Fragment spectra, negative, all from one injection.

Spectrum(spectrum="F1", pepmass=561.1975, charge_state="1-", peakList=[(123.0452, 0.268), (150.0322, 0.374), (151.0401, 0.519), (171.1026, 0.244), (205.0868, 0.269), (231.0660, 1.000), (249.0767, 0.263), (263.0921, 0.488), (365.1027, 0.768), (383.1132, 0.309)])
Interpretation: Likely formula C28H34O12 ([M-H]-, ion C28H33O12-). Confidence 0.97. Energy setting: 27.5.
Assigned peaks: 123.0452 C7H7O2-; 150.0322 C8H6O3-•; 151.0401 C8H7O3-; 171.1026 C9H15O3-; 205.0868 C12H13O3-; 231.0660 C13H11O4-; 249.0767 C13H13O5-; 263.0921 C14H15O5-; 365.1027 C21H17O6-; 383.1132 C21H19O7-

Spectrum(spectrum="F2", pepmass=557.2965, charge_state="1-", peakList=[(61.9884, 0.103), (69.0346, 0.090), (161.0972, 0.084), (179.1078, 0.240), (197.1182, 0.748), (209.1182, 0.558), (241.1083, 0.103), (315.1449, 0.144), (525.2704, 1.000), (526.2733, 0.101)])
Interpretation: Composition C28H45O11-; not identified further. Confidence 0.97. Energy setting: 27.5.
Assigned peaks: 69.0346 C4H5O-; 161.0972 C11H13O-; 179.1078 C11H15O2-; 197.1182 C11H17O3-; 209.1182 C12H17O3-; 241.1083 C12H17O5-; 315.1449 C15H23O7-; 525.2704 C27H41O10- (CH4O lost)

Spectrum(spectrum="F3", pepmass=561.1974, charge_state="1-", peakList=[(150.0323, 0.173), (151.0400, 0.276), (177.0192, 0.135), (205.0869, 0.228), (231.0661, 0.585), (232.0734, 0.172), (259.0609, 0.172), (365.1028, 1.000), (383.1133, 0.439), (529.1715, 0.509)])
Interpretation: Likely formula C28H34O12 ([M-H]-, ion C28H33O12-). Confidence 0.99. Energy setting: 27.5.
Assigned peaks: 150.0323 C8H6O3-•; 151.0400 C8H7O3-; 177.0192 C9H5O4-; 205.0869 C12H13O3-; 231.0661 C13H11O4-; 259.0609 C14H11O5-; 365.1028 C21H17O6-; 383.1133 C21H19O7-; 529.1715 C27H29O11- (CH4O lost)

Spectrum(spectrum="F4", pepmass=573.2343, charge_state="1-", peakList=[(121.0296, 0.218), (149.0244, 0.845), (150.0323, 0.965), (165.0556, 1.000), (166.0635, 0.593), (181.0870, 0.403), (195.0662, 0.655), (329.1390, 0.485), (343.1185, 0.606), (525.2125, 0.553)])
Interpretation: Composition C30H37O11-; not identified further. Likely class: Dibenzylbutane lignans. Confidence 1.00. Energy setting: 27.5.
Assigned peaks: 121.0296 C7H5O2-; 149.0244 C8H5O3-; 150.0323 C8H6O3-•; 165.0556 C9H9O3-; 166.0635 C9H10O3-•; 181.0870 C10H13O3-; 195.0662 C10H11O4-; 329.1390 C19H21O5-; 343.1185 C19H19O6-; 525.2125 C29H33O9- (CH4O2 lost)

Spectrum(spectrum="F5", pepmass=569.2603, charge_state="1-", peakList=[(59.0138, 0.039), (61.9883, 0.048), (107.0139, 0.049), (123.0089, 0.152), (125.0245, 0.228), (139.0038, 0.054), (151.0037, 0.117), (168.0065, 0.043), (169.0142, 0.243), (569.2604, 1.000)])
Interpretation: Composition C28H41O12-; not identified further. Confidence 0.96. Energy setting: 27.5.
Assigned peaks: 59.0138 C2H3O2-; 125.0245 C6H5O3-; 168.0065 C7H4O5-•; 169.0142 C7H5O5-; 569.2604 C28H41O12- (precursor)

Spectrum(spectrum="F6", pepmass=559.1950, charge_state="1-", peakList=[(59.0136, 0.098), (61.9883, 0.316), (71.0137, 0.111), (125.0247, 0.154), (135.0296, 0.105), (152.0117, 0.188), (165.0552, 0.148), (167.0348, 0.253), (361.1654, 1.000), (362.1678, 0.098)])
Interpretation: Composition C26H36ClO11-; not identified further. Confidence 0.99. Energy setting: 27.5.
Assigned peaks: 59.0136 C2H3O2-; 71.0137 C3H3O2-; 125.0247 C6H5O3-; 135.0296 C4H7O5-; 152.0117 C7H4O4-•; 165.0552 C9H9O3-; 167.0348 C8H7O4-; 361.1654 C20H25O6-

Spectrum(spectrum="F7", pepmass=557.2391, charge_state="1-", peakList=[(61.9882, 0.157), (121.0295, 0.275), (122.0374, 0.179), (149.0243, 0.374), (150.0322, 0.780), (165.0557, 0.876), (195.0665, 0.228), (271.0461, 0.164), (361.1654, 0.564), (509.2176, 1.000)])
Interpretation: Composition C30H37O10-; not identified further. Confidence 0.99. Energy setting: 27.5.
Assigned peaks: 121.0295 C7H5O2-; 122.0374 C7H6O2-•; 149.0243 C8H5O3-; 150.0322 C8H6O3-•; 165.0557 C9H9O3-; 195.0665 C10H11O4-; 271.0461 C11H11O8-; 361.1654 C20H25O6-; 509.2176 C29H33O8- (CH4O2 lost)

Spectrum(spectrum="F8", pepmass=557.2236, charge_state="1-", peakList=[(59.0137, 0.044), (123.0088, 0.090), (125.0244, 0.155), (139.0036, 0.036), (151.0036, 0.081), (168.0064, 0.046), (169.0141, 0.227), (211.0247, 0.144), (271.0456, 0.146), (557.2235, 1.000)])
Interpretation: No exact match. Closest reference: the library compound, CC1=CC(=O)CC(C)(C)C1CCC(C)OC1OC(COC(=O)c2cc(O)c(O)c(O)c2)C(O)C(O)C1O ([M-H]- 523.2185), shifted by +34.0055 (+H2O2). Likely C26H38O13, observed as [M-H]-. Likely change: two hydroxyls across a double bond. The scaffold is a hypothesis. Energy setting: 27.5.
Assigned peaks: 59.0137 C2H3O2-; 125.0244 C6H5O3-; 168.0064 C7H4O5-•; 169.0141 C7H5O5-; 211.0247 C9H7O6-; 557.2235 C26H37O13- (precursor)

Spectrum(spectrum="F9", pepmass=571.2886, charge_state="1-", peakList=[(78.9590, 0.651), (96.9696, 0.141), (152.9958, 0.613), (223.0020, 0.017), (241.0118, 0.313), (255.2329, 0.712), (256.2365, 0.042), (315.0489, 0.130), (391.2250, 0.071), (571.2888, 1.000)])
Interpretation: Lipid: LPI 16:0 (C25H49O12P, [M-H]-). Energy setting: 27.5.
Assigned peaks: 78.9590 O3P-; 96.9696 H2O4P-; 152.9958 C3H6O5P-; 241.0118 C6H10O8P-; 255.2329 C16H31O2-; 315.0489 C9H16O10P-; 391.2250 C19H36O6P-; 571.2888 C25H48O12P- (precursor)

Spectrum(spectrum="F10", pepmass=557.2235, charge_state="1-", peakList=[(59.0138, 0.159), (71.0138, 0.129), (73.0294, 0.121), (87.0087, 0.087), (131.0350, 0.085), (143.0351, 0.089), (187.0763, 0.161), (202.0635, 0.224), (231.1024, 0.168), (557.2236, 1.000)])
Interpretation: Composition C26H37O13-; not identified further. Confidence 0.93. Energy setting: 27.5.
Assigned peaks: 59.0138 C2H3O2-; 71.0138 C3H3O2-; 73.0294 C3H5O2-; 87.0087 C3H3O3-; 131.0350 C5H7O4-; 143.0351 C6H7O4-; 187.0763 C12H11O2-; 202.0635 C12H10O3-•; 231.1024 C14H15O3-; 557.2236 C26H37O13- (precursor)

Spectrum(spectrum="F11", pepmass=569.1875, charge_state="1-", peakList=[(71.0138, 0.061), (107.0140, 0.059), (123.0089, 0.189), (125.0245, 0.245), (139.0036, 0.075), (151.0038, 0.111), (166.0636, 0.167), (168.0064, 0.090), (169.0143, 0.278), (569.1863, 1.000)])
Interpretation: Composition C26H33O14-; not identified further. Confidence 1.00. Energy setting: 27.5.
Assigned peaks: 71.0138 C3H3O2-; 125.0245 C6H5O3-; 166.0636 C9H10O3-•; 168.0064 C7H4O5-•; 169.0143 C7H5O5-; 569.1863 C26H33O14- (precursor)

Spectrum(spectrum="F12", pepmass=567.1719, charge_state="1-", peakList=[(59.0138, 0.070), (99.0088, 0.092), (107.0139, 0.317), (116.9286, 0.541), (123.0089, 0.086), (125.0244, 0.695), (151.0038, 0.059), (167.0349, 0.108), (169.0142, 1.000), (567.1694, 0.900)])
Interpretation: Likely formula C26H32O14 ([M-H]-, ion C26H31O14-). Confidence 0.96. Energy setting: 27.5.
Assigned peaks: 59.0138 C2H3O2-; 99.0088 C4H3O3-; 125.0244 C6H5O3-; 167.0349 C8H7O4-; 169.0142 C7H5O5-; 567.1694 C26H31O14- (precursor)

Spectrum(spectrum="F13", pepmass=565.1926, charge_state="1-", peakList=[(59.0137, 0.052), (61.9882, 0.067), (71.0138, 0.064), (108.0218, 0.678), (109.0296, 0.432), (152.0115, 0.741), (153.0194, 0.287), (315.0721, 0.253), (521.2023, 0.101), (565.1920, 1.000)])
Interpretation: Likely formula C27H34O13 ([M-H]-, ion C27H33O13-). Confidence 0.86. Energy setting: 27.5.
Assigned peaks: 59.0137 C2H3O2-; 71.0138 C3H3O2-; 108.0218 C6H4O2-•; 109.0296 C6H5O2-; 152.0115 C7H4O4-•; 153.0194 C7H5O4-; 315.0721 C13H15O9-; 521.2023 C26H33O11- (CO2 lost); 565.1920 C27H33O13- (precursor)

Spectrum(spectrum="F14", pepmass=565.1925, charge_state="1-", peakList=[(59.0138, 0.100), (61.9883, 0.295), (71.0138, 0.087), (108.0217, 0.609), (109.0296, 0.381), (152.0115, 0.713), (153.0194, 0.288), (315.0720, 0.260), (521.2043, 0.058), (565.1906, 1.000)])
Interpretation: Best ion formula, uncertain: C27H33O13-. Confidence 0.87. Energy setting: 27.5.
Assigned peaks: 59.0138 C2H3O2-; 71.0138 C3H3O2-; 108.0217 C6H4O2-•; 109.0296 C6H5O2-; 152.0115 C7H4O4-•; 153.0194 C7H5O4-; 315.0720 C13H15O9-; 521.2043 C26H33O11- (CO2 lost); 565.1906 C27H33O13- (precursor)

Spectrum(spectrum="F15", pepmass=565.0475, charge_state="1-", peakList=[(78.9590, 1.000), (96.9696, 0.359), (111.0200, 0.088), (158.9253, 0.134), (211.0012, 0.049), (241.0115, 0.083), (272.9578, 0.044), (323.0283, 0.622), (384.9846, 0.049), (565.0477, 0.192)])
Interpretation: Uridine diphosphate glucose, C15H24N2O17P2, [M-H]-, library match (level 2). SMILES O=c1ccn(C2OC(COP(=O)(O)OP(=O)(O)OC3OC(CO)C(O)C(O)C3O)C(O)C2O)c(=O)[nH]1 Stereochemistry is not determined. (Nucleosides, nucleotides, and analogues / Pyrimidine nucleotides). Energy setting: 27.5.
Assigned peaks: 78.9590 O3P-; 96.9696 H2O4P-; 111.0200 C4H3N2O2-; 211.0012 C5H8O7P-; 323.0283 C9H12N2O9P-; 384.9846 C9H11N2O11P2-; 565.0477 C15H23N2O17P2- (precursor)

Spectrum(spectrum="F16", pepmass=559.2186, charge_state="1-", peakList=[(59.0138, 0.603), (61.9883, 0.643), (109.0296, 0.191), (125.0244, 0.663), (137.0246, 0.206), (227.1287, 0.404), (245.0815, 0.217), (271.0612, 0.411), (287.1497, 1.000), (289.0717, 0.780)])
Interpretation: Composition C29H35O11-; not identified further. Confidence 0.98. Energy setting: 27.5.
Assigned peaks: 59.0138 C2H3O2-; 109.0296 C6H5O2-; 125.0244 C6H5O3-; 137.0246 C7H5O3-; 227.1287 C12H19O4-; 245.0815 C14H13O4-; 271.0612 C15H11O5-; 287.1497 C14H23O6-; 289.0717 C15H13O6-

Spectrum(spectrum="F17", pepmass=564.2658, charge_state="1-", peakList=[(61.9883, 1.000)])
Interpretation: Level 4: C25H42NO13-. Energy setting: 27.5.

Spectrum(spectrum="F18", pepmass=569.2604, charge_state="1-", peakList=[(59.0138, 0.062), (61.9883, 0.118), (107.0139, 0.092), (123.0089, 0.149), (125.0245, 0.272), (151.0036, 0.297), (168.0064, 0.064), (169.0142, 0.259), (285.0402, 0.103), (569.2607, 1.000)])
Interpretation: Composition C28H41O12-; not identified further. Confidence 0.96. Energy setting: 27.5.
Assigned peaks: 59.0138 C2H3O2-; 125.0245 C6H5O3-; 168.0064 C7H4O5-•; 169.0142 C7H5O5-; 285.0402 C15H9O6-; 569.2607 C28H41O12- (precursor)

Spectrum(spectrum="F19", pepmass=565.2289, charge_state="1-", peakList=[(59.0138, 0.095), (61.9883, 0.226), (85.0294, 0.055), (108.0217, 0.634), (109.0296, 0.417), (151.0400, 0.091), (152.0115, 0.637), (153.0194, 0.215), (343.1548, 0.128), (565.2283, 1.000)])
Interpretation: Composition C28H37O12-; not identified further. Confidence 0.95. Energy setting: 27.5.
Assigned peaks: 59.0138 C2H3O2-; 85.0294 C4H5O2-; 108.0217 C6H4O2-•; 109.0296 C6H5O2-; 151.0400 C8H7O3-; 152.0115 C7H4O4-•; 153.0194 C7H5O4-; 343.1548 C20H23O5-; 565.2283 C28H37O12- (precursor)

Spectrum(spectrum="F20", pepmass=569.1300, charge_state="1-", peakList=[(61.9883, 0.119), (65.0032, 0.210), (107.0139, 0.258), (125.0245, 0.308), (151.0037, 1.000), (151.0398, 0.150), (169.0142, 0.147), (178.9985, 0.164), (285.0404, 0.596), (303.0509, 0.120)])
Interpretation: Composition C28H25O13-; not identified further. Likely class: Flavonoids. Confidence 1.00. Energy setting: 27.5.
Assigned peaks: 65.0032 C4HO-; 125.0245 C6H5O3-; 151.0398 C8H7O3-; 169.0142 C7H5O5-; 285.0404 C15H9O6-; 303.0509 C15H11O7-

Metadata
Study organism: Saraca dives
Instrument: Q Exactive
Project: Reference metabolome of Saraca dives, several tissues, redundant spectra removed
